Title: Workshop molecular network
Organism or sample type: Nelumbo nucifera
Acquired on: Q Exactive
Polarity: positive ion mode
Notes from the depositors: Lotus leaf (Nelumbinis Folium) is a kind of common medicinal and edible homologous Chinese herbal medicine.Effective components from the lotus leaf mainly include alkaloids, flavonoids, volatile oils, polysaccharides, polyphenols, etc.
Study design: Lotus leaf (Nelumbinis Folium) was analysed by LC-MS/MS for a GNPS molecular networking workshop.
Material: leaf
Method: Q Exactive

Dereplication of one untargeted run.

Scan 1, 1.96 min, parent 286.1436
107.0493=100.0% "C7H7O+ hydroxybenzyl"; 108.0527=8.4%; 121.0647=4.0% "C8H9O+ (C9H11NO2 lost)"; 137.0596=14.4% "C8H9O2+ (C9H11NO lost)"; 143.0490=19.3% "C10H7O+ (C7H13NO2 lost)"; 145.0646=11.4% "C10H9O+ (C7H11NO2 lost)"; 166.9626=8.6%; 175.0752=15.4% "C11H11O2+ (C6H9NO lost)"; 178.0858=6.6% "C10H12NO2+ (C7H8O lost)"; 209.0962=4.5% "C15H13O+ (C2H7NO2 lost)"; 237.0906=12.9% "C16H13O2+ (CH7NO lost)"; 269.1167=60.4% "C17H17O3+ (NH3 lost)"; 270.1203=13.5%; 286.1432=43.1% "C17H20NO3+ (precursor)"
Result: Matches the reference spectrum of Coclaurine. Formula C17H19NO3, ion [M+H]+, structure COc1cc2c(cc1O)C(Cc1ccc(O)cc1)NCC2. Compound class: Organoheterocyclic compounds > Isoquinolines and derivatives.

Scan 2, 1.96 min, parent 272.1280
85.0288=3.5%; 90.9770=21.1%; 107.0493=100.0% "C7H7O+ (C9H11NO2 lost)"; 108.0527=7.1%; 123.0441=15.1% "C7H7O2+ (C9H11NO lost)"; 143.0490=7.3% "C10H7O+ (C6H11NO2 lost)"; 145.0647=10.7% "C10H9O+ (C6H9NO2 lost)"; 161.0595=36.7% "C10H9O2+ (C6H9NO lost)"; 162.0632=4.1%; 237.0908=4.8% "C16H13O2+ (H2O + NH3 lost)"; 255.1010=63.4% "C16H15O3+ (NH3 lost)"; 256.1044=12.0%; 270.3149=2.9%; 272.1277=33.3% "C16H18NO3+ (precursor)"
Result: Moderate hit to Higenamine, c1cc(O)ccc1CC1NCCc2cc(O)c(O)cc21; C16H17NO3 as [M+H]+. The formula is firmer than the structure. Class: Organoheterocyclic compounds / Isoquinolines and derivatives.

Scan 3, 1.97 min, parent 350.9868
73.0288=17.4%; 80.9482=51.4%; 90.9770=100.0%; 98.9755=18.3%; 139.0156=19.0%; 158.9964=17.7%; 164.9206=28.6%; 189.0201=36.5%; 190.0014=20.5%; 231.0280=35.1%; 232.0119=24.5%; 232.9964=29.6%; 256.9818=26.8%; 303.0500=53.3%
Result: Unassigned.

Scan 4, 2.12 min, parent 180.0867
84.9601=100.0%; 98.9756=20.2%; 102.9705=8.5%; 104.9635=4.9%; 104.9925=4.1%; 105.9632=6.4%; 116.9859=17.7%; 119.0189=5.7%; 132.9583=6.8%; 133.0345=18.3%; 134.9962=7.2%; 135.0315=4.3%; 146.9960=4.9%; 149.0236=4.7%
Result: No confident match or formula.

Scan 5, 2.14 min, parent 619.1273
80.9483=20.2%; 82.9452=9.7%; 90.9770=11.1%; 96.9221=9.7%; 107.9669=15.9%; 123.9405=5.9%; 177.0245=5.8%; 185.0418=16.7% "C6H10NaO5+"; 203.0519=5.6% "C6H12NaO6+"; 220.9339=4.8%; 317.0837=100.0% "C11H18NaO9+"; 318.0866=12.5%; 324.0218=6.5%; 325.0312=6.5% "C15H10NaO7+"
Result: C26H28NaO16+; most likely C26H28O16 as [M+Na]+. No structure assigned. Class: Flavonoids. Confidence 0.98.

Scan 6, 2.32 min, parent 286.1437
80.9483=24.1%; 107.0493=100.0% "C7H7O+ (C10H13NO2 lost)"; 107.9670=14.6%; 137.0596=14.9% "C8H9O2+ (C9H11NO lost)"; 143.0489=18.1% "C10H7O+ (C7H13NO2 lost)"; 149.0184=16.6%; 150.9977=23.8%; 166.9625=32.5%; 175.0752=13.9% "C11H11O2+ (C6H9NO lost)"; 178.9640=14.6%; 237.0904=13.2% "C16H13O2+ (CH7NO lost)"; 269.1168=60.0% "C17H17O3+ (NH3 lost)"; 270.1202=13.3%; 286.1432=48.4% "C17H20NO3+ (precursor)"
Result: The ion is C17H20NO3+. Confidence 1.00.

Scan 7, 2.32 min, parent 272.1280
80.9483=8.9%; 85.0288=10.7%; 90.9770=22.0%; 107.0493=100.0% "C7H7O+ (C9H11NO2 lost)"; 108.0526=9.0%; 110.0603=11.5%; 123.0441=15.3% "C7H7O2+ (C9H11NO lost)"; 135.0029=12.9%; 145.0648=9.2% "C10H9O+ (C6H9NO2 lost)"; 158.9961=9.6%; 161.0595=38.1% "C10H9O2+ (C6H9NO lost)"; 255.1012=59.6% "C16H15O3+ (NH3 lost)"; 256.1047=13.0%; 272.1285=30.1% "C16H18NO3+ (precursor)"
Result: Tentative: Higenamine (C16H17NO3, [M+H]+), Oc1ccc(CC2NCCc3cc(O)c(O)cc32)cc1, or a close isomer. Compound class: Organoheterocyclic compounds > Isoquinolines and derivatives.

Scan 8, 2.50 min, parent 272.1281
62.9824=5.8%; 80.9483=9.0%; 90.9770=27.5%; 107.0493=100.0% "C7H7O+ (C9H11NO2 lost)"; 108.0525=8.4%; 110.0602=12.2% "C6H8NO+ (C10H10O2 lost)"; 123.0439=12.9% "C7H7O2+ (C9H11NO lost)"; 135.0027=20.2%; 143.0489=6.9% "C10H7O+ (C6H11NO2 lost)"; 145.0647=9.3% "C10H9O+ (C6H9NO2 lost)"; 161.0594=39.3% "C10H9O2+ (C6H9NO lost)"; 255.1010=63.8% "C16H15O3+ (NH3 lost)"; 256.1041=13.0%; 272.1283=31.0% "C16H18NO3+ (precursor)"
Result: Higenamine, Oc1ccc(CC2NCCc3cc(O)c(O)cc32)cc1 or a close isomer (C16H17NO3, [M+H]+). Class: Isoquinolines and derivatives. Confidence 0.91.
Candidates for C16H17NO3 [M+H]+, with the chance of each: 0.46 Higenamine, Oc1ccc(CC2NCCc3cc(O)c(O)cc32)cc1 | 0.54 not listed

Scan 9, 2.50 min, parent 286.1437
80.9483=35.0%; 90.9769=13.8%; 107.0493=100.0% "C7H7O+ (C10H13NO2 lost)"; 107.9670=13.4%; 137.0595=18.7% "C8H9O2+ (C9H11NO lost)"; 143.0490=21.8% "C10H7O+ (C7H13NO2 lost)"; 149.0183=58.4%; 150.9976=40.9%; 166.9625=16.9%; 175.0751=14.6% "C11H11O2+ (C6H9NO lost)"; 237.0906=13.4% "C16H13O2+ (CH7NO lost)"; 269.1167=56.6% "C17H17O3+ (NH3 lost)"; 270.1198=13.3%; 286.1431=47.1% "C17H20NO3+ (precursor)"
Result: The ion is C17H20NO3+. Confidence 1.00.

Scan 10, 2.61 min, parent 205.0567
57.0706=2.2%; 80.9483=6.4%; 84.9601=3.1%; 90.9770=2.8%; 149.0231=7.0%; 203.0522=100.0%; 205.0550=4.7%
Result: No annotation.

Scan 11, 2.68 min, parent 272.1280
90.9770=24.9%; 103.0133=6.0%; 107.0493=100.0% "C7H7O+ (C9H11NO2 lost)"; 108.0526=8.5%; 110.0601=7.8%; 123.0441=13.6% "C7H7O2+ (C9H11NO lost)"; 135.0027=17.6%; 143.0491=7.1% "C10H7O+ (C6H11NO2 lost)"; 145.0645=10.8% "C10H9O+ (C6H9NO2 lost)"; 147.0027=6.3%; 161.0594=37.5% "C10H9O2+ (C6H9NO lost)"; 255.1010=65.2% "C16H15O3+ (NH3 lost)"; 256.1044=12.8%; 272.1278=32.6% "C16H18NO3+ (precursor)"
Result: Formula C16H17NO3, ion [M+H]+. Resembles Higenamine (Oc1ccc(CC2NCCc3cc(O)c(O)cc32)cc1) but not peak for peak; possibly an isomer. Belongs to Organoheterocyclic compounds > Isoquinolines and derivatives.

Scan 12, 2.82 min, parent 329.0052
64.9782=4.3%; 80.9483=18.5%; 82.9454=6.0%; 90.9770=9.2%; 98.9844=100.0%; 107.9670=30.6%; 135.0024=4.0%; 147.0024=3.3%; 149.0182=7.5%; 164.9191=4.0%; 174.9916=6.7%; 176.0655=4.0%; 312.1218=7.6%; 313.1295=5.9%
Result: No annotation.

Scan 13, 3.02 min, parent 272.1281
62.9824=5.2%; 90.9770=14.8%; 103.0133=7.2%; 107.0493=100.0% "C7H7O+ (C9H11NO2 lost)"; 108.0526=9.0%; 123.0440=14.1% "C7H7O2+ (C9H11NO lost)"; 135.0028=18.1%; 143.0488=5.3% "C10H7O+ (C6H11NO2 lost)"; 145.0646=10.8% "C10H9O+ (C6H9NO2 lost)"; 147.0028=7.7%; 161.0594=33.8% "C10H9O2+ (C6H9NO lost)"; 255.1010=60.7% "C16H15O3+ (NH3 lost)"; 256.1046=12.0%; 272.1277=29.7% "C16H18NO3+ (precursor)"
Result: The ion is C16H18NO3+. Class: Isoquinolines and derivatives. Confidence 1.00.

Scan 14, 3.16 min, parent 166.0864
80.9483=5.2%; 84.9601=26.0%; 90.9480=4.0%; 101.0086=9.3%; 104.9635=14.4%; 119.0190=29.3%; 120.0198=5.0%; 120.0808=100.0% "C8H10N+ (CH2O2 lost)"; 121.0163=6.9%; 121.0842=9.5%; 132.9581=4.4%; 133.0345=5.7%; 137.0293=4.0%; 166.0858=4.9% "C9H12NO2+ (precursor)"
Result: C9H12NO2+; most likely C9H11NO2 as [M+H]+. No structure assigned. Confidence 0.95.
Candidates, with the chance of each: 0.14 Cinnamic acid, O=C(O)C=Cc1ccccc1 as [M+NH4]+ | 0.10 Phenylalanine, NC(Cc1ccccc1)C(=O)O as [M+H]+ | 0.76 not listed

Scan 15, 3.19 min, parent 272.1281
90.9771=9.3%; 103.0133=6.1%; 107.0493=100.0% "C7H7O+ (C9H11NO2 lost)"; 108.0527=8.1%; 123.0441=14.2% "C7H7O2+ (C9H11NO lost)"; 135.0027=16.3%; 143.0489=6.0% "C10H7O+ (C6H11NO2 lost)"; 145.0646=9.2% "C10H9O+ (C6H9NO2 lost)"; 147.0026=5.7%; 161.0594=35.3% "C10H9O2+ (C6H9NO lost)"; 237.0906=5.5% "C16H13O2+ (H2O + NH3 lost)"; 255.1010=60.3% "C16H15O3+ (NH3 lost)"; 256.1044=12.8%; 272.1276=31.4% "C16H18NO3+ (precursor)"
Result: The ion is C16H18NO3+. Class: Isoquinolines and derivatives. Confidence 1.00.

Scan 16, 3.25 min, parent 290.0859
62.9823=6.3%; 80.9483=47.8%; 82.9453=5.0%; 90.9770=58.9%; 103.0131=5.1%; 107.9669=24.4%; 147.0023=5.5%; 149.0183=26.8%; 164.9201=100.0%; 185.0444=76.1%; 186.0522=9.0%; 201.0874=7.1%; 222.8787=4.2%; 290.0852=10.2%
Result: Unknown.

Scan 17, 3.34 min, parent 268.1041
80.9483=5.9%; 107.0493=7.1% "C7H7O+ (C3H7N5O3 lost)"; 132.9872=4.0%; 136.0616=100.0% "C5H6N5+ (C5H8O4 lost)"; 137.0662=4.5%; 164.0702=3.6%; 191.0851=5.2%; 200.9743=3.5%; 219.0800=19.8%; 220.0842=4.4%; 251.1061=18.4%; 252.1099=4.0%; 268.1043=2.5% "C10H14N5O4+ (precursor)"
Result: C10H14N5O4+; most likely C10H13N5O4 as [M+H]+. No structure assigned. Confidence 0.95.
Candidates for C10H13N5O4 [M+H]+, with the chance of each: 0.17 Adenosine, Nc1ncnc2c1ncn2C1OC(CO)C(O)C1O | 0.83 not listed

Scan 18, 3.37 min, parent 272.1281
90.9770=7.9%; 103.0133=6.2%; 107.0493=100.0% "C7H7O+ (C9H11NO2 lost)"; 108.0526=8.4%; 123.0441=12.6% "C7H7O2+ (C9H11NO lost)"; 135.0026=12.7%; 143.0489=6.0% "C10H7O+ (C6H11NO2 lost)"; 145.0645=10.0% "C10H9O+ (C6H9NO2 lost)"; 147.0027=5.3%; 161.0594=34.4% "C10H9O2+ (C6H9NO lost)"; 164.0703=6.4% "C9H10NO2+ (C7H8O lost)"; 255.1009=62.4% "C16H15O3+ (NH3 lost)"; 256.1044=12.2%; 272.1275=30.8% "C16H18NO3+ (precursor)"
Result: The ion is C16H18NO3+. Class: Isoquinolines and derivatives. Confidence 1.00.

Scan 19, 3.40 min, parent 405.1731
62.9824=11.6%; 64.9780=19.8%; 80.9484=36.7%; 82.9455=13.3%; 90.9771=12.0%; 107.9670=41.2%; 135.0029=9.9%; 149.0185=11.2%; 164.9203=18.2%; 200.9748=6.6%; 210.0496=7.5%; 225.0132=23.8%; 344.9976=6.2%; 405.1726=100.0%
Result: No confident match or formula.

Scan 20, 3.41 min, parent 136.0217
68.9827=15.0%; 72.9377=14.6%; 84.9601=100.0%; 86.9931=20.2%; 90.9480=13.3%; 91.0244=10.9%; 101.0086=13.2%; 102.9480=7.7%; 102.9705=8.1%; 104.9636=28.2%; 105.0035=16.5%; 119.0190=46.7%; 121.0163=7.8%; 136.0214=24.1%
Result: Unknown.

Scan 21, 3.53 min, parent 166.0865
80.9483=6.3%; 84.9601=20.4%; 101.0086=9.2%; 104.9635=12.3%; 119.0190=26.7%; 120.0198=4.9%; 120.0808=100.0% "C8H10N+ (CH2O2 lost)"; 121.0165=5.5%; 121.0842=8.7%; 131.0489=3.5%; 132.9582=4.1%; 133.0345=4.9%; 137.0292=3.7%; 166.0859=5.3% "C9H12NO2+ (precursor)"
Result: C9H12NO2+; most likely C9H11NO2 as [M+H]+. No structure assigned. Confidence 0.94.
Candidates, with the chance of each: 0.11 Cinnamic acid, O=C(O)C=Cc1ccccc1 as [M+NH4]+ | 0.07 Phenylalanine, NC(Cc1ccccc1)C(=O)O as [M+H]+ | 0.82 not listed

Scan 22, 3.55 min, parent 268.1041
80.9483=6.9%; 107.0493=12.0% "C7H7O+ (C3H7N5O3 lost)"; 132.9872=5.1%; 136.0616=100.0% "C5H6N5+ (C5H8O4 lost)"; 137.0662=4.9%; 146.0598=3.6%; 164.0702=7.2%; 191.0854=4.2%; 200.9748=4.4%; 219.0799=23.5%; 220.0839=4.4%; 251.1062=26.8%; 252.1098=5.8%; 268.1035=4.8% "C10H14N5O4+ (precursor)"
Result: C10H14N5O4+; most likely C10H13N5O4 as [M+H]+. No structure assigned. Confidence 0.95.
Candidates for C10H13N5O4 [M+H]+, with the chance of each: 0.17 Adenosine, Nc1ncnc2c1ncn2C1OC(CO)C(O)C1O | 0.83 not listed

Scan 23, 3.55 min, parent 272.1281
90.9770=4.3%; 107.0493=100.0% "C7H7O+ hydroxybenzyl"; 108.0526=9.3%; 123.0440=13.5% "C7H7O2+ (C9H11NO lost)"; 135.0027=9.6%; 143.0488=5.4% "C10H7O+ (C6H11NO2 lost)"; 145.0646=10.8% "C10H9O+ (C6H9NO2 lost)"; 147.0025=4.6%; 161.0594=34.5% "C10H9O2+ (C6H9NO lost)"; 164.0702=5.1% "C9H10NO2+ (C7H8O lost)"; 237.0905=5.1% "C16H13O2+ (H2O + NH3 lost)"; 255.1009=61.6% "C16H15O3+ (NH3 lost)"; 256.1043=12.0%; 272.1274=31.0% "C16H18NO3+ (precursor)"
Result: C16H17NO3, seen as [M+H]+. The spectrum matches Higenamine, c1cc(CC2NCCc3cc(O)c(O)cc32)ccc1O (MSI level 2). Class: Isoquinolines and derivatives.

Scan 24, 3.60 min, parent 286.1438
62.9824=15.5%; 80.9483=16.9%; 107.0493=100.0% "C7H7O+ (C10H13NO2 lost)"; 135.0026=17.2%; 137.0596=12.1% "C8H9O2+ (C9H11NO lost)"; 143.0489=19.1% "C10H7O+ (C7H13NO2 lost)"; 145.0645=10.6% "C10H9O+ (C7H11NO2 lost)"; 149.0182=97.4%; 175.0750=12.1% "C11H11O2+ (C6H9NO lost)"; 200.9744=17.1%; 237.0906=10.1% "C16H13O2+ (CH7NO lost)"; 269.1165=54.8% "C17H17O3+ (NH3 lost)"; 270.1201=12.9%; 286.1432=51.8% "C17H20NO3+ (precursor)"
Result: The ion is C17H20NO3+. Confidence 1.00.

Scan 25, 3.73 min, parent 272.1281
107.0493=100.0% "C7H7O+ hydroxybenzyl"; 108.0526=8.7%; 123.0440=13.6% "C7H7O2+ (C9H11NO lost)"; 135.0028=7.3%; 143.0489=5.6% "C10H7O+ (C6H11NO2 lost)"; 145.0646=10.0% "C10H9O+ (C6H9NO2 lost)"; 147.0026=3.9%; 161.0594=34.4% "C10H9O2+ (C6H9NO lost)"; 162.0632=3.9%; 164.0704=5.7% "C9H10NO2+ (C7H8O lost)"; 237.0904=5.2% "C16H13O2+ (H2O + NH3 lost)"; 255.1010=60.9% "C16H15O3+ (NH3 lost)"; 256.1044=12.8%; 272.1275=32.6% "C16H18NO3+ (precursor)"
Result: [M+H]+, C16H17NO3, Oc1ccc(CC2NCCc3cc(O)c(O)cc32)cc1, Higenamine [level 2]. (Isoquinolines and derivatives)

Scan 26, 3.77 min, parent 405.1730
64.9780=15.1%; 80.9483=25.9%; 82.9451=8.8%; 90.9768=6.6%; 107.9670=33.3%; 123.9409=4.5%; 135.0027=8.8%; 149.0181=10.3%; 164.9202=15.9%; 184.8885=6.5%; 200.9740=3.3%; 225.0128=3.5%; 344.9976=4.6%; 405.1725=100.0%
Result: Not annotated.

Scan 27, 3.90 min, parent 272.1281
107.0493=100.0% "C7H7O+ hydroxybenzyl"; 108.0526=7.9%; 123.0440=11.9% "C7H7O2+ (C9H11NO lost)"; 135.0027=7.3%; 143.0489=5.3% "C10H7O+ (C6H11NO2 lost)"; 145.0646=10.3% "C10H9O+ (C6H9NO2 lost)"; 147.0025=4.2%; 161.0594=33.5% "C10H9O2+ (C6H9NO lost)"; 162.0628=4.1%; 164.0702=7.0% "C9H10NO2+ (C7H8O lost)"; 237.0903=5.4% "C16H13O2+ (H2O + NH3 lost)"; 255.1009=57.3% "C16H15O3+ (NH3 lost)"; 256.1045=11.4%; 272.1274=33.2% "C16H18NO3+ (precursor)"
Result: Level 2: Higenamine | C16H17NO3 | [M+H]+ | Oc1ccc(CC2NCCc3cc(O)c(O)cc32)cc1. Belongs to Organoheterocyclic compounds > Isoquinolines and derivatives.

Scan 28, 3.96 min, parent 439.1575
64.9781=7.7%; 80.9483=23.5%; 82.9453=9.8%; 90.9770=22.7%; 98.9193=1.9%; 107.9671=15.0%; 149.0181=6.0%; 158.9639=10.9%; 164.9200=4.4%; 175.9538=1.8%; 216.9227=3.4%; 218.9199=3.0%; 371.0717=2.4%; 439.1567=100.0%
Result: Unassigned.

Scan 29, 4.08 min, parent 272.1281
90.9770=4.2%; 107.0493=100.0% "C7H7O+ hydroxybenzyl"; 108.0527=8.4%; 123.0441=14.0% "C7H7O2+ (C9H11NO lost)"; 135.0027=8.4%; 143.0489=5.4% "C10H7O+ (C6H11NO2 lost)"; 145.0646=10.4% "C10H9O+ (C6H9NO2 lost)"; 161.0594=33.6% "C10H9O2+ (C6H9NO lost)"; 162.0632=4.0%; 164.0703=7.0% "C9H10NO2+ (C7H8O lost)"; 237.0901=4.6%; 255.1010=59.9% "C16H15O3+ (NH3 lost)"; 256.1045=12.6%; 272.1276=32.3% "C16H18NO3+ (precursor)"
Result: C16H17NO3, seen as [M+H]+. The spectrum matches Higenamine, Oc1ccc(CC2NCCc3cc(O)c(O)cc32)cc1 (MSI level 2). Compound class: Isoquinolines and derivatives.

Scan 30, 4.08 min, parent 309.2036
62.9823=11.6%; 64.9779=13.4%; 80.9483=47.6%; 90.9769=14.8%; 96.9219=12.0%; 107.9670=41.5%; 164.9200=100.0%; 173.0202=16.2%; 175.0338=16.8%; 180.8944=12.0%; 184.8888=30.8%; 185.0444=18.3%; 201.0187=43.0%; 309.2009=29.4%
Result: No confident match or formula.

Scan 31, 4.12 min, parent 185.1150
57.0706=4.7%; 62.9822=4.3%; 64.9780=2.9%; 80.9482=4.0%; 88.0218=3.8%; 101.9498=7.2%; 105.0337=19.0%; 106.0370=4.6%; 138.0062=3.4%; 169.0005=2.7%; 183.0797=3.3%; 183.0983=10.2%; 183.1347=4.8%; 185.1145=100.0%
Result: Unassigned.

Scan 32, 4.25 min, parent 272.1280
80.9483=4.7%; 90.9770=54.3%; 107.0493=100.0% "C7H7O+ (C9H11NO2 lost)"; 108.0526=9.5%; 123.0440=13.3% "C7H7O2+ (C9H11NO lost)"; 143.0489=5.8% "C10H7O+ (C6H11NO2 lost)"; 145.0645=11.1% "C10H9O+ (C6H9NO2 lost)"; 161.0593=37.5% "C10H9O2+ (C6H9NO lost)"; 162.0630=3.7%; 164.0704=6.0% "C9H10NO2+ (C7H8O lost)"; 237.0905=5.1% "C16H13O2+ (H2O + NH3 lost)"; 255.1010=62.3% "C16H15O3+ (NH3 lost)"; 256.1042=13.0%; 272.1275=32.7% "C16H18NO3+ (precursor)"
Result: The ion is C16H18NO3+. Class: Isoquinolines and derivatives. Confidence 1.00.

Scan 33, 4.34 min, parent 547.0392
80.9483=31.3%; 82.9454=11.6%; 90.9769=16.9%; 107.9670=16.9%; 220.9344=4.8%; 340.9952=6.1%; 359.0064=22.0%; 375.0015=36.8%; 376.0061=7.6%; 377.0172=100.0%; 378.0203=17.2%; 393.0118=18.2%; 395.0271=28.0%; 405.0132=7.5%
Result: No confident match or formula.
